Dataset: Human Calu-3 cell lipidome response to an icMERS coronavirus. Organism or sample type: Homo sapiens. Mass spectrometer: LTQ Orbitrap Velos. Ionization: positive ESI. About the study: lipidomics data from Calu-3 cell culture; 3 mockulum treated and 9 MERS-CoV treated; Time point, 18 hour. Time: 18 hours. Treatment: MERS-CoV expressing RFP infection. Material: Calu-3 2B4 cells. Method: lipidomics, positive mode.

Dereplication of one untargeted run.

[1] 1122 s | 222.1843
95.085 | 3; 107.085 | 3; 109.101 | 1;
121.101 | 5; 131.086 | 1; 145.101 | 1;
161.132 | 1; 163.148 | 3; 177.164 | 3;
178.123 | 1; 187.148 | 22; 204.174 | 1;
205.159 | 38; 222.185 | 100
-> The ion is C14H24NO+.
Peaks: 222.185: precursor; 205.159: C14H21O+ (loss of NH3); 187.148: C14H19+ (loss of H2O + NH3); 177.164: C13H21+ (loss of CH3NO); 163.148: C12H19+ (loss of C2H5NO); 121.101: C9H13+; 107.085: C8H11+; 95.085: C7H11+

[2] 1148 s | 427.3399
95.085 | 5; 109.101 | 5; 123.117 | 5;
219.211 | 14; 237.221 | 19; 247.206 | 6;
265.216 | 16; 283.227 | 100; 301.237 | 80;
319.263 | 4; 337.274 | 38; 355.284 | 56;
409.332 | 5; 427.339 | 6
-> C25H47O5+; most likely C25H46O5 as [M+H]+. No structure assigned.
Peaks: 427.339: precursor; 409.332: C25H45O4+ (loss of H2O); 355.284: C21H39O4+ (loss of C4H8O); 337.274: C21H37O3+ (loss of C4H10O2); 301.237: C17H33O4+; 283.227: C17H31O3+; 265.216: C17H29O2+; 237.221: C16H29O+; 219.211: C16H27+; 123.117: C9H15+; 109.101: C8H13+; 95.085: C7H11+

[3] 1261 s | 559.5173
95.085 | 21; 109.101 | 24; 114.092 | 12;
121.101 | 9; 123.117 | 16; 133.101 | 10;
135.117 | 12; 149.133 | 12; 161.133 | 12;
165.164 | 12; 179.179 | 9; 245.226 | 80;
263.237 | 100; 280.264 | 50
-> The ion is C36H67N2O2+.
Peaks: 280.264: C18H34NO+; 263.237: C18H31O+; 245.226: C18H29+; 179.179: C13H23+; 165.164: C12H21+; 161.133: C12H17+; 149.133: C11H17+; 135.117: C10H15+; 133.101: C10H13+; 123.117: C9H15+; 121.101: C9H13+; 114.092: C6H12NO+; 109.101: C8H13+; 95.085: C7H11+

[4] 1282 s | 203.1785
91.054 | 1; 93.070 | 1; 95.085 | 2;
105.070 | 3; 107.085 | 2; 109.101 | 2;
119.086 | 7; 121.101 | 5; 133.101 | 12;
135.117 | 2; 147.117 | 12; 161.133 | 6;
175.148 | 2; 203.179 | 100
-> The ion is C15H23+.
Peaks: 203.179: precursor; 175.148: C13H19+ (loss of C2H4); 161.133: C12H17+ (loss of C3H6); 147.117: C11H15+ (loss of C4H8); 135.117: C10H15+ (loss of C5H8); 133.101: C10H13+ (loss of C5H10); 121.101: C9H13+ (loss of C6H10); 119.086: C9H11+ (loss of C6H12); 109.101: C8H13+ (loss of C7H10); 107.085: C8H11+ (loss of C7H12); 105.070: C8H9+ (loss of C7H14); 95.085: C7H11+; 93.070: C7H9+; 91.054: C7H7+

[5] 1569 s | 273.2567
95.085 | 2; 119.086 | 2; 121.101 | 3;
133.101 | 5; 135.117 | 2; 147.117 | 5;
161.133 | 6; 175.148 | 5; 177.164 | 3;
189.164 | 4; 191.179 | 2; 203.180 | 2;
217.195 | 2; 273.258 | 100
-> The ion is C20H33+.
Peaks: 273.258: precursor; 217.195: C16H25+ (loss of C4H8); 203.180: C15H23+ (loss of C5H10); 191.179: C14H23+ (loss of C6H10); 189.164: C14H21+ (loss of C6H12); 177.164: C13H21+ (loss of C7H12); 175.148: C13H19+ (loss of C7H14); 161.133: C12H17+; 147.117: C11H15+; 135.117: C10H15+; 133.101: C10H13+; 121.101: C9H13+; 119.086: C9H11+; 95.085: C7H11+

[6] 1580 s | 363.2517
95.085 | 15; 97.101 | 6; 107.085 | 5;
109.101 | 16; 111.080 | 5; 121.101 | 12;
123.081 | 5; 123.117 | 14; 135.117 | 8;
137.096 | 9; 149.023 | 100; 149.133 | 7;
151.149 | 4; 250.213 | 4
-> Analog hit: Dibutyl phthalate | CCCCOC(=O)c1ccccc1C(=O)OCCCC | [M+H]+ | delta +84.0939 | +C6H12. Likely C22H34O4, observed as [M+H]+. The formula is firmer than the structure.
Peaks: 151.149: C11H19+; 149.023: C8H5O3+; 137.096: C9H13O+; 135.117: C10H15+; 123.117: C9H15+; 123.081: C8H11O+; 121.101: C9H13+; 109.101: C8H13+; 95.085: C7H11+

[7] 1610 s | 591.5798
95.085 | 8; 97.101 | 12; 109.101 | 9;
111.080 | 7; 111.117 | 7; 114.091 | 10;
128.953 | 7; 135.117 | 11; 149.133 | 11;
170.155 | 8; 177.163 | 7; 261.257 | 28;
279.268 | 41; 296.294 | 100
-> The ion is C38H75N2O2+.
Peaks: 296.294: C19H38NO+; 279.268: C19H35O+; 261.257: C19H33+; 177.163: C13H21+; 149.133: C11H17+; 135.117: C10H15+; 114.091: C6H12NO+; 111.117: C8H15+; 111.080: C7H11O+; 109.101: C8H13+; 97.101: C7H13+; 95.085: C7H11+

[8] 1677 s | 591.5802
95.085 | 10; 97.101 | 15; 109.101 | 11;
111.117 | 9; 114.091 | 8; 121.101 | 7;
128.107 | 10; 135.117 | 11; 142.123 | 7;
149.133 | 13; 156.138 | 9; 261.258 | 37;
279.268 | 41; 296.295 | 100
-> The ion is C38H75N2O2+.
Peaks: 296.295: C19H38NO+; 279.268: C19H35O+; 261.258: C19H33+; 156.138: C9H18NO+; 149.133: C11H17+; 142.123: C8H16NO+; 135.117: C10H15+; 128.107: C7H14NO+; 121.101: C9H13+; 114.091: C6H12NO+; 111.117: C8H15+; 109.101: C8H13+; 97.101: C7H13+; 95.085: C7H11+

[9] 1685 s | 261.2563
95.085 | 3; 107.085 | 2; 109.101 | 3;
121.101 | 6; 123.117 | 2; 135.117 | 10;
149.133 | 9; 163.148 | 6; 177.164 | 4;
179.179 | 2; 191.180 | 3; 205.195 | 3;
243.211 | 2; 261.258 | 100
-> The ion is C19H33+.
Peaks: 261.258: precursor; 205.195: C15H25+ (loss of C4H8); 191.180: C14H23+ (loss of C5H10); 179.179: C13H23+ (loss of C6H10); 177.164: C13H21+ (loss of C6H12); 163.148: C12H19+ (loss of C7H14); 149.133: C11H17+; 135.117: C10H15+; 123.117: C9H15+; 121.101: C9H13+; 109.101: C8H13+; 107.085: C8H11+; 95.085: C7H11+

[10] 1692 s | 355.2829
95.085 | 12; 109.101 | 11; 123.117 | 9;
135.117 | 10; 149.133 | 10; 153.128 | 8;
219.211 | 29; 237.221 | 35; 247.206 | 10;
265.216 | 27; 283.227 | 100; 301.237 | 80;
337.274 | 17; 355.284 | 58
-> The ion is C21H39O4+.
Peaks: 355.284: precursor; 337.274: C21H37O3+ (loss of H2O); 301.237: C17H33O4+ (loss of C4H6); 283.227: C17H31O3+ (loss of C4H8O); 265.216: C17H29O2+ (loss of C4H10O2); 237.221: C16H29O+; 219.211: C16H27+; 153.128: C10H17O+; 149.133: C11H17+; 135.117: C10H15+; 123.117: C9H15+; 109.101: C8H13+; 95.085: C7H11+
Possible structures for C21H38O4 [M+H]+ (probability): 1,6-dioxacyclotricosane-7,23-dione, O=C1CCCCCCCCCCCCCCCC(=O)OCCCCO1: 25%; not listed: 75%

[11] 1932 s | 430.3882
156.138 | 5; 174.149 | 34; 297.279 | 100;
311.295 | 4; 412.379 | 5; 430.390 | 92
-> C25H52NO4+; most likely C25H51NO4 as [M+H]+. No structure assigned.
Peaks: 430.390: precursor; 412.379: C25H50NO3+ (loss of H2O); 311.295: C20H39O2+; 297.279: C19H37O2+; 174.149: C9H20NO2+; 156.138: C9H18NO+
Possible structures for C25H51NO4 [M+H]+ (probability): CCCCCCCCCCCCCCCC(=O)OC(C)CN(CC(C)O)CC(C)O (in silico): 17%; not listed: 83%

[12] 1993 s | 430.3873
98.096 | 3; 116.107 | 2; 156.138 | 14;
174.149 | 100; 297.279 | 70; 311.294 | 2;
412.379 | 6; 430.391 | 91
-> C25H52NO4+; most likely C25H51NO4 as [M+H]+. No structure assigned. Likely class: Fatty Acyls.
Peaks: 430.391: precursor; 412.379: C25H50NO3+ (loss of H2O); 297.279: C19H37O2+; 174.149: C9H20NO2+; 156.138: C9H18NO+
Possible structures for C25H51NO4 [M+H]+ (probability): CCCCCCCCCCCCCCCC(=O)OC(C)CN(CC(C)O)CC(C)O (in silico): 17%; not listed: 83%
